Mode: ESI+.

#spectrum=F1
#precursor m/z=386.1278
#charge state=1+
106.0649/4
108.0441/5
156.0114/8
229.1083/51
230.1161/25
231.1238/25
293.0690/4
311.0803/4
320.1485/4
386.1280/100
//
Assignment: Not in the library, but it fragments like Sulfapyrazole (Cc1cc(NS(=O)(=O)c2ccc(N)cc2)n(-c2ccccc2)n1) offset by +57.0215 = +C2H3NO. Likely C18H19N5O3S, observed as [M+H]+. Treat the relationship as a lead only. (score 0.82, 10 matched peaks). It comes off at 306 s.
Peak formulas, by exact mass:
m/z 106.0649 C7H8N+
m/z 108.0441 C6H6NO+
m/z 156.0114 C6H6NO2S+
m/z 229.1083 C12H13N4O+
m/z 230.1161 C12H14N4O+•
m/z 231.1238 C12H15N4O+
m/z 386.1280 precursor

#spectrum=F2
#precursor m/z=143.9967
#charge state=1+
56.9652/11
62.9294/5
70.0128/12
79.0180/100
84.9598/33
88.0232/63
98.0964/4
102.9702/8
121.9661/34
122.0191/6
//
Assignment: Unassigned. It comes off at 306 s.

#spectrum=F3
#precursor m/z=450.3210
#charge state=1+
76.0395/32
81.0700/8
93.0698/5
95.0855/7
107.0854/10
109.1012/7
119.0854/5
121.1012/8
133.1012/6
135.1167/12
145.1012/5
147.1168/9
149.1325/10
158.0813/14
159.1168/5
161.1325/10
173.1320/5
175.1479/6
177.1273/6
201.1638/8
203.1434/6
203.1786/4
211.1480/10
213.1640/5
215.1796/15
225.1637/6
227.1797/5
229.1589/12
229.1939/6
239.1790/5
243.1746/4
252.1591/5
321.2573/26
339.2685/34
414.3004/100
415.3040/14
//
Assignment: Glycoursodeoxycholic acid, CC(CCC(=O)NCC(=O)O)C1CCC2C3C(O)CC4CC(O)CCC4(C)C3CCC12C or a close isomer (C26H43NO5, [M+H]+). Likely class: Steroids and steroid derivatives. It comes off at 307 s.
Chance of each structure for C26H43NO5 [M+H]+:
glycodeoxycholic acid, CC(CCC(=O)NCC(=O)O)C1CCC2C3CCC4CC(O)CCC4(C)C3CC(O)C12C 0.30
Glycoursodeoxycholic acid, CC(CCC(=O)NCC(=O)O)C1CCC2C3C(O)CC4CC(O)CCC4(C)C3CCC12C 0.11
something else 0.59
Peak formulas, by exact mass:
m/z 76.0395 C2H6NO2+
m/z 81.0700 C6H9+
m/z 93.0698 C7H9+
m/z 95.0855 C7H11+
m/z 107.0854 C8H11+
m/z 109.1012 C8H13+
m/z 119.0854 C9H11+
m/z 121.1012 C9H13+
m/z 133.1012 C10H13+
m/z 135.1167 C10H15+
m/z 145.1012 C11H13+
m/z 147.1168 C11H15+
m/z 149.1325 C11H17+
m/z 158.0813 C7H12NO3+
m/z 159.1168 C12H15+
m/z 161.1325 C12H17+
m/z 173.1320 C13H17+
m/z 175.1479 C13H19+
m/z 177.1273 C12H17O+
m/z 201.1638 C15H21+
m/z 203.1434 C14H19O+
m/z 203.1786 C15H23+
m/z 211.1480 C16H19+
m/z 213.1640 C16H21+
m/z 215.1796 C16H23+
m/z 225.1637 C17H21+
m/z 227.1797 C17H23+
m/z 229.1589 C16H21O+
m/z 239.1790 C18H23+
m/z 243.1746 C17H23O+
m/z 252.1591 C14H22NO3+
m/z 321.2573 C24H33+
m/z 339.2685 C24H35O+
m/z 414.3004 C26H40NO3+ loss of 2 H2O

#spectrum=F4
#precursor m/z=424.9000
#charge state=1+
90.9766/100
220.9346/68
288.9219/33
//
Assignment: No confident match or formula. It comes off at 308 s.

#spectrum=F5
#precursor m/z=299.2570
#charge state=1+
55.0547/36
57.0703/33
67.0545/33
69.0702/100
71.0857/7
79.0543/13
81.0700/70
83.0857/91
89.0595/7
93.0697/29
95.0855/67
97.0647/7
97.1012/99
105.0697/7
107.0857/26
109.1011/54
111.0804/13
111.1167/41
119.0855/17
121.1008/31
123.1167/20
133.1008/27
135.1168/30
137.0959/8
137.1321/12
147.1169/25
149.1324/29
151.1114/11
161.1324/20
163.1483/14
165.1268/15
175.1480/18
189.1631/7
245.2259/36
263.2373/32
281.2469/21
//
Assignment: The ion is C18H35O3+. It comes off at 310 s.
Peak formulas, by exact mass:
m/z 55.0547 C4H7+
m/z 57.0703 C4H9+
m/z 67.0545 C5H7+
m/z 69.0702 C5H9+
m/z 71.0857 C5H11+
m/z 79.0543 C6H7+
m/z 81.0700 C6H9+
m/z 83.0857 C6H11+
m/z 93.0697 C7H9+
m/z 95.0855 C7H11+
m/z 97.0647 C6H9O+
m/z 97.1012 C7H13+
m/z 105.0697 C8H9+
m/z 107.0857 C8H11+
m/z 109.1011 C8H13+
m/z 111.0804 C7H11O+
m/z 111.1167 C8H15+
m/z 119.0855 C9H11+
m/z 121.1008 C9H13+
m/z 123.1167 C9H15+
m/z 133.1008 C10H13+
m/z 135.1168 C10H15+
m/z 137.0959 C9H13O+
m/z 137.1321 C10H17+
m/z 147.1169 C11H15+
m/z 149.1324 C11H17+
m/z 151.1114 C10H15O+
m/z 161.1324 C12H17+
m/z 163.1483 C12H19+
m/z 245.2259 C18H29+ loss of 3 H2O
m/z 263.2373 C18H31O+ loss of 2 H2O
m/z 281.2469 C18H33O2+ loss of H2O

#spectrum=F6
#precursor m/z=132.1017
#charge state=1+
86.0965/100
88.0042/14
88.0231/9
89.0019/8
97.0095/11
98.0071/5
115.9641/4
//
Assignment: C6H14NO2+; most likely C6H13NO2 as [M+H]+. No structure assigned. Likely class: Carboxylic acids and derivatives. It comes off at 311 s.
Chance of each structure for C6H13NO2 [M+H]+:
Leucine, CC(C)CC(N)C(=O)O 0.13
Isoleucine, CCC(C)C(N)C(=O)O 0.06
Norleucine, CCCCC(N)C(=O)O 0.04
something else 0.77
Peak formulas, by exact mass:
m/z 86.0965 C5H12N+ loss of CH2O2

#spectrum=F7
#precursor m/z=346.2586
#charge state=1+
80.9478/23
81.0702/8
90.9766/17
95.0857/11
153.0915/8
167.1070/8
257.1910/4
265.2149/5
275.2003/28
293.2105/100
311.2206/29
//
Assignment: C18H36NO5+; most likely C18H32O5 as [M+NH4]+. No structure assigned. Likely class: Fatty Acyls. It comes off at 311 s.
Peak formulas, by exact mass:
m/z 81.0702 C6H9+
m/z 95.0857 C7H11+
m/z 153.0915 C9H13O2+
m/z 167.1070 C10H15O2+
m/z 257.1910 C18H25O+ loss of H11NO4
m/z 275.2003 C18H27O2+ loss of H9NO3
m/z 293.2105 C18H29O3+ loss of 2 H2O + NH3
m/z 311.2206 C18H31O4+ loss of H2O + NH3

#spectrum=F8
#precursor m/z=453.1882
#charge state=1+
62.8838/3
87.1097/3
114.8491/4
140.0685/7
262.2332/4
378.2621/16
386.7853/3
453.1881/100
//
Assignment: No confident match or formula. It comes off at 312 s.

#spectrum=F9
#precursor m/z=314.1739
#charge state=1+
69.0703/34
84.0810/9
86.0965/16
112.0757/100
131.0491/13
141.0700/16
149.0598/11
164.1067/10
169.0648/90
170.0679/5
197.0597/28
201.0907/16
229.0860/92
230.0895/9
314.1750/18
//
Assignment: The ion is C19H24NO3+. Likely class: Phenols. It comes off at 313 s.
Peak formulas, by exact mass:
m/z 69.0703 C5H9+
m/z 84.0810 C5H10N+
m/z 86.0965 C5H12N+
m/z 112.0757 C6H10NO+
m/z 131.0491 C9H7O+
m/z 141.0700 C11H9+
m/z 149.0598 C9H9O2+
m/z 164.1067 C10H14NO+
m/z 169.0648 C12H9O+
m/z 197.0597 C13H9O2+
m/z 201.0907 C13H13O2+
m/z 229.0860 C14H13O3+ loss of C5H11N
m/z 314.1750 precursor

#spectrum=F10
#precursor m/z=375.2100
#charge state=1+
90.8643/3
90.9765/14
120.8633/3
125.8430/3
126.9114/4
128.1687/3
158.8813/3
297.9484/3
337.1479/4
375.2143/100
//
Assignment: No confident match or formula. It comes off at 314 s.

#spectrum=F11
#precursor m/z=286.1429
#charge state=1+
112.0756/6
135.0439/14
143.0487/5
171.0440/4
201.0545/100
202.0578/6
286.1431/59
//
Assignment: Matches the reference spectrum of Piperine. Formula C17H19NO3, ion [M+H]+, structure C(=CC=CC(=O)N1CCCCC1)c1ccc2c(c1)OCO2. It comes off at 315 s.
Peak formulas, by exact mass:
m/z 112.0756 C6H10NO+
m/z 135.0439 C8H7O2+
m/z 143.0487 C10H7O+
m/z 171.0440 C11H7O2+
m/z 201.0545 C12H9O3+ loss of C5H11N
m/z 286.1431 precursor

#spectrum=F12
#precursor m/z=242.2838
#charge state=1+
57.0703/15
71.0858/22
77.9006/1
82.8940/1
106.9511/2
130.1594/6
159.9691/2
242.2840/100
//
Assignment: The ion is C16H36N+. Likely class: Organonitrogen compounds. It comes off at 316 s.
Peak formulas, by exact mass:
m/z 57.0703 C4H9+
m/z 71.0858 C5H11+
m/z 130.1594 C8H20N+
m/z 242.2840 precursor

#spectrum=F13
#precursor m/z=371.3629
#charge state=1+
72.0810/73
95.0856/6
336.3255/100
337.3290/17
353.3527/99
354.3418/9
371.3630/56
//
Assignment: C22H47N2O2+; most likely C22H46N2O2 as [M+H]+. No structure assigned. Likely class: Fatty Acyls. It comes off at 318 s.
Chance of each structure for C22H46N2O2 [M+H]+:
CCCCCCC(O)CCCCCCCCCCC(=O)NCCCCN (in silico) 0.12
CCCCCCCCC(O)CCCCCCCCC(=O)NCCCCN (in silico) 0.04
CCCCCCCCCC(O)CCCCCCCC(=O)NCCCCN (in silico) 0.03
something else 0.81
Peak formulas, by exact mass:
m/z 72.0810 C4H10N+
m/z 95.0856 C7H11+
m/z 336.3255 C22H42NO+ loss of H2O + NH3
m/z 353.3527 C22H45N2O+ loss of H2O
m/z 371.3630 precursor

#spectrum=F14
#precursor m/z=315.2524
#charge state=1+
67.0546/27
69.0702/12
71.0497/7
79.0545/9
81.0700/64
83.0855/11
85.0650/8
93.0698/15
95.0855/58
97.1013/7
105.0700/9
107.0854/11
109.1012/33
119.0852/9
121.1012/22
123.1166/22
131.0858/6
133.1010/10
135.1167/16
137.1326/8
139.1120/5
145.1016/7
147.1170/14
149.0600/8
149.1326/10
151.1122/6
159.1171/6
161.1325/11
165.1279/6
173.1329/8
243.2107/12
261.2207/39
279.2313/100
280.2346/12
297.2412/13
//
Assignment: C18H35O4+; most likely C18H34O4 as [M+H]+. No structure assigned. It comes off at 319 s.
Chance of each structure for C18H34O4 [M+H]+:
18-hydroxy-(9,10)-epoxy-octadecanoate, O=C(O)CCCCCCCC1OC1CCCCCCCCO 0.10
something else 0.90
Peak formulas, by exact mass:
m/z 67.0546 C5H7+
m/z 69.0702 C5H9+
m/z 71.0497 C4H7O+
m/z 79.0545 C6H7+
m/z 81.0700 C6H9+
m/z 83.0855 C6H11+
m/z 85.0650 C5H9O+
m/z 93.0698 C7H9+
m/z 95.0855 C7H11+
m/z 97.1013 C7H13+
m/z 105.0700 C8H9+
m/z 107.0854 C8H11+
m/z 109.1012 C8H13+
m/z 119.0852 C9H11+
m/z 121.1012 C9H13+
m/z 123.1166 C9H15+
m/z 131.0858 C10H11+
m/z 133.1010 C10H13+
m/z 135.1167 C10H15+
m/z 137.1326 C10H17+
m/z 139.1120 C9H15O+
m/z 145.1016 C11H13+
m/z 147.1170 C11H15+
m/z 149.1326 C11H17+
m/z 151.1122 C10H15O+
m/z 159.1171 C12H15+
m/z 161.1325 C12H17+
m/z 165.1279 C11H17O+
m/z 173.1329 C13H17+
m/z 243.2107 C18H27+ loss of H8O4
m/z 261.2207 C18H29O+ loss of 3 H2O
m/z 279.2313 C18H31O2+ loss of 2 H2O

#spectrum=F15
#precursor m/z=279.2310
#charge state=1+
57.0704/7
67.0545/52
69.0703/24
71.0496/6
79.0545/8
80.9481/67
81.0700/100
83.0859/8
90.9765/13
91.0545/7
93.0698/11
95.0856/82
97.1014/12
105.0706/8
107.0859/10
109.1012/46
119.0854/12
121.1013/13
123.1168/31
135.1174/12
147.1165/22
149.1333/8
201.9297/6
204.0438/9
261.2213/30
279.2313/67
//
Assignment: The ion is C18H31O2+. Likely class: Fatty Acyls. It comes off at 319 s.
Peak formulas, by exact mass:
m/z 57.0704 C4H9+
m/z 67.0545 C5H7+
m/z 69.0703 C5H9+
m/z 71.0496 C4H7O+
m/z 79.0545 C6H7+
m/z 81.0700 C6H9+
m/z 83.0859 C6H11+
m/z 91.0545 C7H7+
m/z 93.0698 C7H9+
m/z 95.0856 C7H11+
m/z 97.1014 C7H13+
m/z 105.0706 C8H9+
m/z 107.0859 C8H11+
m/z 109.1012 C8H13+
m/z 119.0854 C9H11+
m/z 121.1013 C9H13+
m/z 123.1168 C9H15+
m/z 135.1174 C10H15+
m/z 147.1165 C11H15+
m/z 149.1333 C11H17+
m/z 261.2213 C18H29O+ loss of H2O
m/z 279.2313 precursor

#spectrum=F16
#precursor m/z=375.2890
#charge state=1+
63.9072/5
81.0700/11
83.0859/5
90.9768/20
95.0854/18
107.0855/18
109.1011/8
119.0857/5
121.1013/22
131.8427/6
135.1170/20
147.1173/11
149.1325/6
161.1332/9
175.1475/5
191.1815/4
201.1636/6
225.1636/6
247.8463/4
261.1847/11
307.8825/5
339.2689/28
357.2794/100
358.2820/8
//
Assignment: The ion is C24H39O3+. Likely class: Steroids and steroid derivatives. It comes off at 320 s.
Peak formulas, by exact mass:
m/z 81.0700 C6H9+
m/z 83.0859 C6H11+
m/z 95.0854 C7H11+
m/z 107.0855 C8H11+
m/z 109.1011 C8H13+
m/z 119.0857 C9H11+
m/z 121.1013 C9H13+
m/z 135.1170 C10H15+
m/z 147.1173 C11H15+
m/z 149.1325 C11H17+
m/z 161.1332 C12H17+
m/z 175.1475 C13H19+
m/z 201.1636 C15H21+
m/z 261.1847 C17H25O2+
m/z 339.2689 C24H35O+ loss of 2 H2O
m/z 357.2794 C24H37O2+ loss of H2O

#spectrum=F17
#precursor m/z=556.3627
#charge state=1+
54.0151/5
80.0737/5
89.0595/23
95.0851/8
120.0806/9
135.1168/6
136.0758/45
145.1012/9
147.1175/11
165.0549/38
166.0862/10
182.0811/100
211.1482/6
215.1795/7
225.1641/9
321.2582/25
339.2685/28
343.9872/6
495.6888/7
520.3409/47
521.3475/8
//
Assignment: Formula C33H49NO6, ion [M+H]+. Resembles Tyr-DCA (CC(CCC(=O)NC(Cc1ccc(O)cc1)C(=O)O)C1CCC2C3CCC4CC(O)CCC4(C)C3CC(O)C12C) but not peak for peak; possibly an isomer. The isomer Tyr-CDCA (CC(CCC(=O)NC(Cc1ccc(O)cc1)C(=O)O)C1CCC2C3C(O)CC4CC(O)CCC4(C)C3CCC12C) fits about as well. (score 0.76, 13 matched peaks). It comes off at 323 s.
Peak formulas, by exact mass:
m/z 95.0851 C7H11+
m/z 135.1168 C10H15+
m/z 136.0758 C8H10NO+
m/z 145.1012 C11H13+
m/z 147.1175 C11H15+
m/z 165.0549 C9H9O3+
m/z 182.0811 C9H12NO3+
m/z 211.1482 C16H19+
m/z 215.1795 C16H23+
m/z 225.1641 C17H21+
m/z 321.2582 C24H33+
m/z 339.2685 C24H35O+
m/z 520.3409 C33H46NO4+ loss of 2 H2O

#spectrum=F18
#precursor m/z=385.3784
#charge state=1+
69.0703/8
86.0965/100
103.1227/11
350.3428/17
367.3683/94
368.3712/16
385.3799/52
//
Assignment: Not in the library, but it fragments like 3-hydroxylauroyl cadaverine (CCCCCCCCCC(O)CC(=O)NCCCCCN) offset by +84.0939 = +C6H12. Likely C23H48N2O2, observed as [M+H]+. Suggests C6H12 more (longer chain). The formula is firmer than the structure. It comes off at 324 s.
Peak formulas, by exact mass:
m/z 69.0703 C5H9+
m/z 86.0965 C5H12N+
m/z 103.1227 C5H15N2+
m/z 350.3428 C23H44NO+ loss of H2O + NH3
m/z 367.3683 C23H47N2O+ loss of H2O
m/z 385.3799 precursor

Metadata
Source: Homo sapiens
Instrument: Q Exactive
Preparation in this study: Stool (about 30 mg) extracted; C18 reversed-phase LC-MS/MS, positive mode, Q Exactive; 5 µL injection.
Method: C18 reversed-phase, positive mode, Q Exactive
Clinical group: inflammatory bowel disease
Material: feces
Project: SEED - Hyperbaric
Accession: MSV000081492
